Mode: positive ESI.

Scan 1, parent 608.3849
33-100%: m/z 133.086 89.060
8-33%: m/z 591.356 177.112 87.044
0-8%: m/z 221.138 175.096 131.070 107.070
C26H54O14, [M+NH4]+: HO-PEG13-OH or an isomer (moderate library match). C(O)COCCOCCOCCOCCOCCOCCOCCOCCOCCOCCOCCOCCO. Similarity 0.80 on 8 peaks. It comes off at 5.6 min.
Annotated peaks: 221.138 C10H21O5+; 177.112 C8H17O4+; 133.086 C6H13O3+; 89.060 C4H9O2+; 87.044 C4H7O2+

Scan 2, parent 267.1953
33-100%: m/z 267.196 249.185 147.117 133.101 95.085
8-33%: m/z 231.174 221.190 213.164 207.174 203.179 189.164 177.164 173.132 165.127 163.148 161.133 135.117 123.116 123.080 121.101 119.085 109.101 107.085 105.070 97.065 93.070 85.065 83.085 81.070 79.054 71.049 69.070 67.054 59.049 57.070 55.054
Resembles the [M+H-2H2O]+ spectrum of FA 18:2;O3 (m/z 293.2111); the precursor differs by -C2H2. That gives C16H27O3+. The formula is firmer than the structure. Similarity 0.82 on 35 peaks. It comes off at 6.6 min.
Annotated peaks: 267.196 precursor; 249.185 C16H25O2+ (loss of H2O); 231.174 C16H23O+ (loss of 2 H2O); 221.190 C15H25O+ (loss of CH2O2); 213.164 C16H21+ (loss of 3 H2O); 203.179 C15H23+ (loss of CH2O2 + H2O); 173.132 C13H17+ (loss of C3H10O3); 161.133 C12H17+; 147.117 C11H15+; 135.117 C10H15+; 133.101 C10H13+; 123.116 C9H15+; 123.080 C8H11O+; 121.101 C9H13+; 119.085 C9H11+; 109.101 C8H13+; 107.085 C8H11+; 105.070 C8H9+; 97.065 C6H9O+; 95.085 C7H11+; 93.070 C7H9+; 83.085 C6H11+; 81.070 C6H9+; 79.054 C6H7+; 71.049 C4H7O+; 69.070 C5H9+; 67.054 C5H7+; 57.070 C4H9+; 55.054 C4H7+

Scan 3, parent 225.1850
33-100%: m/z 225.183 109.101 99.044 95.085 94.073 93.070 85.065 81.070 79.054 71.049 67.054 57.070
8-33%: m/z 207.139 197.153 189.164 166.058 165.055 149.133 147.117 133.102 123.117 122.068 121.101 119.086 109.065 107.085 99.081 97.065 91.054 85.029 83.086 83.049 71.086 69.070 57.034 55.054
No annotation. It comes off at 6.3 min.

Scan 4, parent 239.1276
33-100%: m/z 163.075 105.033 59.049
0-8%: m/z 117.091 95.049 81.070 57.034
Ion C13H19O4+, likely [M+H]+ of C13H18O4; structure open. (p = 0.96). It comes off at 6.6 min.
Ranked candidates for C13H18O4 [M+H]+: 2-[2-(2-methoxyethoxy)ethoxy]-1-phenylethanone, COCCOCCOCC(=O)c1ccccc1: 0.14; 1-(2-hydroxypropoxy)propan-2-yl benzoate, CC(O)COCC(C)OC(=O)c1ccccc1: 0.09; something else: 0.77
Annotated peaks: 163.075 C10H11O2+ (loss of C3H8O2); 117.091 C6H13O2+; 105.033 C7H5O+; 95.049 C6H7O+; 59.049 C3H7O+; 57.034 C3H5O+

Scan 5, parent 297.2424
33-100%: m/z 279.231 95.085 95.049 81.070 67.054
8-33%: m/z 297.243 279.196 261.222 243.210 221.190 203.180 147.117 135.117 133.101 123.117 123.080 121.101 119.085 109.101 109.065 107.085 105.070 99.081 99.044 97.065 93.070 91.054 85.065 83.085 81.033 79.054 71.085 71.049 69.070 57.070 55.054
Composition C18H33O3+; not identified further. (p = 1.00). It comes off at 6.5 min.
Annotated peaks: 297.243 precursor; 279.231 C18H31O2+ (loss of H2O); 261.222 C18H29O+ (loss of 2 H2O); 243.210 C18H27+ (loss of 3 H2O); 221.190 C15H25O+ (loss of C3H8O2); 203.180 C15H23+ (loss of C3H10O3); 147.117 C11H15+; 135.117 C10H15+; 133.101 C10H13+; 123.117 C9H15+; 123.080 C8H11O+; 121.101 C9H13+; 119.085 C9H11+; 109.101 C8H13+; 109.065 C7H9O+; 107.085 C8H11+; 105.070 C8H9+; 99.081 C6H11O+; 99.044 C5H7O2+; 97.065 C6H9O+; 95.085 C7H11+; 95.049 C6H7O+; 93.070 C7H9+; 91.054 C7H7+; 85.065 C5H9O+; 83.085 C6H11+; 81.070 C6H9+; 81.033 C5H5O+; 79.054 C6H7+; 71.085 C5H11+; 71.049 C4H7O+; 69.070 C5H9+; 67.054 C5H7+; 57.070 C4H9+; 55.054 C4H7+

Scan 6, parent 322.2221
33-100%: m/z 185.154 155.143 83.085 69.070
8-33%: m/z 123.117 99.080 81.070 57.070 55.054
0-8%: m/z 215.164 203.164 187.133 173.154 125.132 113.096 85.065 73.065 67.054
Ion C15H32NO6+, likely [M+NH4]+ of C15H28O6; structure open. (p = 0.94). It comes off at 6.6 min.
Ranked candidates for C15H28O6 [M+NH4]+: 9-(acetyloxymethoxy)nonoxymethyl acetate, CC(=O)OCOCCCCCCCCCOCOC(C)=O: 0.16; something else: 0.84
Annotated peaks: 215.164 C12H23O3+; 203.164 C11H23O3+; 187.133 C10H19O3+; 185.154 C11H21O2+; 173.154 C10H21O2+; 155.143 C10H19O+; 125.132 C9H17+; 123.117 C9H15+; 113.096 C7H13O+; 99.080 C6H11O+; 85.065 C5H9O+; 83.085 C6H11+; 81.070 C6H9+; 73.065 C4H9O+; 69.070 C5H9+; 67.054 C5H7+; 57.070 C4H9+; 55.054 C4H7+

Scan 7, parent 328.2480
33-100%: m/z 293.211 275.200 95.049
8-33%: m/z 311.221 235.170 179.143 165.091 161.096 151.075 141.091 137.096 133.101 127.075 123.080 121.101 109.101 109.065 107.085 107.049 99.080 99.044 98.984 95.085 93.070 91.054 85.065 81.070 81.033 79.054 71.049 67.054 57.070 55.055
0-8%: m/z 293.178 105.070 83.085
Composition C18H34NO4+; not identified further. (p = 1.00). It comes off at 6.6 min.
Annotated peaks: 311.221 C18H31O4+ (loss of NH3); 293.211 C18H29O3+ (loss of H2O + NH3); 275.200 C18H27O2+ (loss of 2 H2O + NH3); 235.170 C15H23O2+ (loss of C3H11NO2); 179.143 C12H19O+; 165.091 C10H13O2+; 161.096 C11H13O+; 151.075 C9H11O2+; 141.091 C8H13O2+; 137.096 C9H13O+; 133.101 C10H13+; 127.075 C7H11O2+; 123.080 C8H11O+; 121.101 C9H13+; 109.101 C8H13+; 109.065 C7H9O+; 107.085 C8H11+; 107.049 C7H7O+; 105.070 C8H9+; 99.080 C6H11O+; 99.044 C5H7O2+; 95.085 C7H11+; 95.049 C6H7O+; 93.070 C7H9+; 91.054 C7H7+; 85.065 C5H9O+; 83.085 C6H11+; 81.070 C6H9+; 81.033 C5H5O+; 79.054 C6H7+; 71.049 C4H7O+; 67.054 C5H7+; 57.070 C4H9+; 55.055 C4H7+

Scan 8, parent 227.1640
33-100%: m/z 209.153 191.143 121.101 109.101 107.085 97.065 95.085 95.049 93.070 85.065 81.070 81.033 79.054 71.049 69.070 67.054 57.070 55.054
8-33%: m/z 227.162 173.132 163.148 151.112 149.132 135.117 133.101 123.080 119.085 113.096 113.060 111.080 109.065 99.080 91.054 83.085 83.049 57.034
Composition C13H23O3+; not identified further. (p = 1.00). It comes off at 6.1 min.
Annotated peaks: 227.162 precursor; 209.153 C13H21O2+ (loss of H2O); 191.143 C13H19O+ (loss of 2 H2O); 173.132 C13H17+ (loss of 3 H2O); 163.148 C12H19+ (loss of CH2O2 + H2O); 151.112 C10H15O+ (loss of C3H8O2); 149.132 C11H17+ (loss of C2H6O3); 135.117 C10H15+ (loss of C3H8O3); 133.101 C10H13+ (loss of C3H10O3); 123.080 C8H11O+; 121.101 C9H13+; 119.085 C9H11+; 113.096 C7H13O+; 113.060 C6H9O2+; 111.080 C7H11O+; 109.101 C8H13+; 109.065 C7H9O+; 107.085 C8H11+; 99.080 C6H11O+; 97.065 C6H9O+; 95.085 C7H11+; 95.049 C6H7O+; 93.070 C7H9+; 91.054 C7H7+; 85.065 C5H9O+; 83.085 C6H11+; 83.049 C5H7O+; 81.070 C6H9+; 81.033 C5H5O+; 79.054 C6H7+; 71.049 C4H7O+; 69.070 C5H9+; 67.054 C5H7+; 57.070 C4H9+; 57.034 C3H5O+; 55.054 C4H7+

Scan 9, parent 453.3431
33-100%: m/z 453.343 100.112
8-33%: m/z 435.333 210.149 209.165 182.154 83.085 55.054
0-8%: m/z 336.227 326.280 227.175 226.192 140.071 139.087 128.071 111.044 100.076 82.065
Composition C24H45N4O4+; not identified further. Class: Lactams. (p = 0.99). It comes off at 5.5 min.
Annotated peaks: 453.343 precursor; 435.333 C24H43N4O3+ (loss of H2O); 336.227 C18H30N3O3+; 326.280 C18H36N3O2+; 226.192 C12H24N3O+; 210.149 C12H20NO2+; 209.165 C12H21N2O+; 182.154 C11H20NO+; 139.087 C7H11N2O+; 128.071 C6H10NO2+; 111.044 C6H7O2+; 100.112 C6H14N+; 100.076 C5H10NO+; 83.085 C6H11+; 55.054 C4H7+

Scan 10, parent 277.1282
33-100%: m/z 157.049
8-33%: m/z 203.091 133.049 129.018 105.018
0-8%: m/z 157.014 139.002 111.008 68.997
[M+H]+, C12H20O7, C(C(=O)OCC)C(O)(CC(=O)OCC)C(=O)OCC, Triethyl citrate [level 2]. It comes off at 6.3 min.
Annotated peaks: 203.091 C9H15O5+ (loss of C3H6O2); 157.049 C7H9O4+; 133.049 C5H9O4+; 129.018 C5H5O4+; 111.008 C5H3O3+; 105.018 C3H5O4+; 68.997 C3HO2+

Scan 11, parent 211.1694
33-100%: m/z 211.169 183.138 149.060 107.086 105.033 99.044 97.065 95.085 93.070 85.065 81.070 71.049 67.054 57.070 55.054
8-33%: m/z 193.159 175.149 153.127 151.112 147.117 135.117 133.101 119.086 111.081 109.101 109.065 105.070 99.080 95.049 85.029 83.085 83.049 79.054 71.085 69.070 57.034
Ion C13H23O2+, likely [M+H]+ of C13H22O2; structure open. (p = 0.84). It comes off at 6.3 min.
Annotated peaks: 211.169 precursor; 193.159 C13H21O+ (loss of H2O); 183.138 C11H19O2+ (loss of C2H4); 175.149 C13H19+ (loss of 2 H2O); 153.127 C10H17O+ (loss of C3H6O); 151.112 C10H15O+ (loss of C3H8O); 147.117 C11H15+ (loss of C2H8O2); 135.117 C10H15+ (loss of C3H8O2); 133.101 C10H13+ (loss of C3H10O2); 111.081 C7H11O+; 109.101 C8H13+; 109.065 C7H9O+; 107.086 C8H11+; 105.070 C8H9+; 99.080 C6H11O+; 99.044 C5H7O2+; 97.065 C6H9O+; 95.085 C7H11+; 95.049 C6H7O+; 93.070 C7H9+; 85.065 C5H9O+; 85.029 C4H5O2+; 83.085 C6H11+; 83.049 C5H7O+; 81.070 C6H9+; 79.054 C6H7+; 71.085 C5H11+; 71.049 C4H7O+; 69.070 C5H9+; 67.054 C5H7+; 57.070 C4H9+; 57.034 C3H5O+; 55.054 C4H7+

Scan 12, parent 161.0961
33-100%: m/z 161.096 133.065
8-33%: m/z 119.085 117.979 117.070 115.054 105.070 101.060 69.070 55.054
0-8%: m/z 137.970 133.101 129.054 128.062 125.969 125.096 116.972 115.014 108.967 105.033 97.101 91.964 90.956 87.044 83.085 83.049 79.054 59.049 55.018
Composition C11H13O+; not identified further. (p = 0.96). It comes off at 5.7 min.
Annotated peaks: 161.096 precursor; 133.101 C10H13+ (loss of CO); 133.065 C9H9O+ (loss of C2H4); 119.085 C9H11+ (loss of C2H2O); 117.070 C9H9+ (loss of C2H4O); 115.054 C9H7+ (loss of C2H6O); 105.070 C8H9+ (loss of C3H4O); 105.033 C7H5O+ (loss of C4H8); 79.054 C6H7+ (loss of C5H6O); 69.070 C5H9+ (loss of C6H4O); 59.049 C3H7O+; 55.054 C4H7+

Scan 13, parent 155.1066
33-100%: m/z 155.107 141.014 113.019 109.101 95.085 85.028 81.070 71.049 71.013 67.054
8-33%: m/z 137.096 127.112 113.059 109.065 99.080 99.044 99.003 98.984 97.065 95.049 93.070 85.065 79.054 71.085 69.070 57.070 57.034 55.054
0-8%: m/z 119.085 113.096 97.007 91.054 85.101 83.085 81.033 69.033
Composition C9H15O2+; not identified further. (p = 1.00). It comes off at 5.7 min.
Annotated peaks: 155.107 precursor; 137.096 C9H13O+ (loss of H2O); 127.112 C8H15O+ (loss of CO); 119.085 C9H11+ (loss of 2 H2O); 113.096 C7H13O+ (loss of C2H2O); 113.059 C6H9O2+ (loss of C3H6); 109.101 C8H13+ (loss of CH2O2); 109.065 C7H9O+ (loss of C2H6O); 99.080 C6H11O+ (loss of C3H4O); 99.044 C5H7O2+ (loss of C4H8); 97.065 C6H9O+ (loss of C3H6O); 95.085 C7H11+ (loss of C2H4O2); 95.049 C6H7O+ (loss of C3H8O); 93.070 C7H9+ (loss of C2H6O2); 91.054 C7H7+ (loss of C2H8O2); 85.101 C6H13+ (loss of C3H2O2); 85.065 C5H9O+ (loss of C4H6O); 85.028 C4H5O2+ (loss of C5H10); 83.085 C6H11+ (loss of C3H4O2); 81.070 C6H9+ (loss of C3H6O2); 81.033 C5H5O+ (loss of C4H10O); 79.054 C6H7+ (loss of C3H8O2); 71.085 C5H11+ (loss of C4H4O2); 71.049 C4H7O+ (loss of C5H8O); 71.013 C3H3O2+ (loss of C6H12); 69.070 C5H9+ (loss of C4H6O2); 69.033 C4H5O+ (loss of C5H10O); 67.054 C5H7+ (loss of C4H8O2); 57.070 C4H9+ (loss of C5H6O2); 57.034 C3H5O+ (loss of C6H10O); 55.054 C4H7+

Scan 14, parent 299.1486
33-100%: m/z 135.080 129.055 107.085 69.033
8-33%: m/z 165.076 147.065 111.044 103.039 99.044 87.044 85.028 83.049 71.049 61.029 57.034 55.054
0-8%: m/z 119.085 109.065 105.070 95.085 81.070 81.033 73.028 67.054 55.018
Ion C15H23O6+, likely [M+H]+ of C15H22O6; structure open. (p = 0.98). It comes off at 5.7 min.
Ranked candidates for C15H22O6 [M+H]+: Cc1ccc(C2OCC(O)C(C(O)C(O)CO)O2)cc1C: 0.14; Cc1ccc(C2OC(CO)C(O)C(C(O)CO)O2)cc1C: 0.11; Cc1ccc(C2OCC(O)C(C(O)C(O)CO)O2)c(C)c1: 0.05; something else: 0.70
Annotated peaks: 165.076 C6H13O5+; 147.065 C6H11O4+; 135.080 C9H11O+; 129.055 C6H9O3+; 119.085 C9H11+; 111.044 C6H7O2+; 109.065 C7H9O+; 107.085 C8H11+; 105.070 C8H9+; 103.039 C4H7O3+; 99.044 C5H7O2+; 95.085 C7H11+; 87.044 C4H7O2+; 85.028 C4H5O2+; 83.049 C5H7O+; 81.070 C6H9+; 81.033 C5H5O+; 73.028 C3H5O2+; 71.049 C4H7O+; 69.033 C4H5O+; 67.054 C5H7+; 61.029 C2H5O2+; 57.034 C3H5O+; 55.054 C4H7+; 55.018 C3H3O+

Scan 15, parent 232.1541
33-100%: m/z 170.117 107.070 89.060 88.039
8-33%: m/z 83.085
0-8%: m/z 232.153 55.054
Composition C11H22NO4+; not identified further. (p = 1.00). It comes off at 6.0 min.
Annotated peaks: 232.153 precursor; 170.117 C9H16NO2+ (loss of C2H6O2); 107.070 C4H11O3+; 89.060 C4H9O2+; 88.039 C3H6NO2+; 83.085 C6H11+; 55.054 C4H7+

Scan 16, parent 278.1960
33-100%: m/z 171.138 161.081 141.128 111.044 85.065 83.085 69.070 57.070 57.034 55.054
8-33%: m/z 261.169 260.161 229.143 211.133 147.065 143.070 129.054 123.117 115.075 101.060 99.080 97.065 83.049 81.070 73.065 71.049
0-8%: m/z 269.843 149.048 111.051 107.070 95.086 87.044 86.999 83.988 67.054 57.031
Ion C13H28NO5+, likely [M+NH4]+ of C13H24O5; structure open. (p = 0.93). It comes off at 6.5 min.
Ranked candidates for C13H24O5 [M+NH4]+: O=C(O)CCCCCC(=O)OCCCCCCO (in silico): 0.19; 6-(7-hydroxyheptoxy)-6-oxohexanoic acid, O=C(O)CCCCC(=O)OCCCCCCCO: 0.07; something else: 0.74
Annotated peaks: 261.169 C13H25O5+ (loss of NH3); 229.143 C12H21O4+ (loss of CH7NO); 211.133 C12H19O3+ (loss of CH9NO2); 171.138 C10H19O2+; 161.081 C7H13O4+; 147.065 C6H11O4+; 143.070 C7H11O3+; 141.128 C9H17O+; 129.054 C6H9O3+; 123.117 C9H15+; 115.075 C6H11O2+; 111.044 C6H7O2+; 107.070 C4H11O3+; 101.060 C5H9O2+; 99.080 C6H11O+; 97.065 C6H9O+; 95.086 C7H11+; 87.044 C4H7O2+; 85.065 C5H9O+; 83.085 C6H11+; 83.049 C5H7O+; 81.070 C6H9+; 73.065 C4H9O+; 71.049 C4H7O+; 69.070 C5H9+; 67.054 C5H7+; 57.070 C4H9+; 57.034 C3H5O+; 55.054 C4H7+

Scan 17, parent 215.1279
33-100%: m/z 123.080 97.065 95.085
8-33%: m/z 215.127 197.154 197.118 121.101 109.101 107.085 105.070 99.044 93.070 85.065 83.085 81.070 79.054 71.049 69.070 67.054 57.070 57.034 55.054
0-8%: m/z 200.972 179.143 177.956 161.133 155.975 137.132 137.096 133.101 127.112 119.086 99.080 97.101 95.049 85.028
Ion C11H19O4+, likely [M+H]+ of C11H18O4; structure open. (p = 0.84). It comes off at 5.8 min.
Annotated peaks: 215.127 precursor; 137.132 C10H17+ (loss of CH2O4); 137.096 C9H13O+ (loss of C2H6O3); 133.101 C10H13+ (loss of CH6O4); 127.112 C8H15O+ (loss of C3H4O3); 123.080 C8H11O+ (loss of C3H8O3); 121.101 C9H13+ (loss of C2H6O4); 119.086 C9H11+ (loss of C2H8O4); 109.101 C8H13+; 107.085 C8H11+; 105.070 C8H9+; 99.080 C6H11O+; 99.044 C5H7O2+; 97.101 C7H13+; 97.065 C6H9O+; 95.085 C7H11+; 95.049 C6H7O+; 93.070 C7H9+; 85.065 C5H9O+; 85.028 C4H5O2+; 83.085 C6H11+; 81.070 C6H9+; 79.054 C6H7+; 71.049 C4H7O+; 69.070 C5H9+; 67.054 C5H7+; 57.070 C4H9+; 57.034 C3H5O+; 55.054 C4H7+

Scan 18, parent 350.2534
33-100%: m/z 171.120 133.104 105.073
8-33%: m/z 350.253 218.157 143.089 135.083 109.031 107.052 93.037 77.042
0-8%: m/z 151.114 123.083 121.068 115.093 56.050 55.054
No confident match or formula. It comes off at 6.7 min.

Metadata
Instrument: Q Exactive
Study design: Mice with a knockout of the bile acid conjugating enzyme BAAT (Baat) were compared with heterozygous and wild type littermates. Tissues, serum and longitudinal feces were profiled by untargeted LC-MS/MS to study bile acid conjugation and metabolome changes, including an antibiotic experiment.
Run type: blank
Study: BAAT knockout mouse metabolome
Tags: Mouse, bile acid, BAAT
Accession: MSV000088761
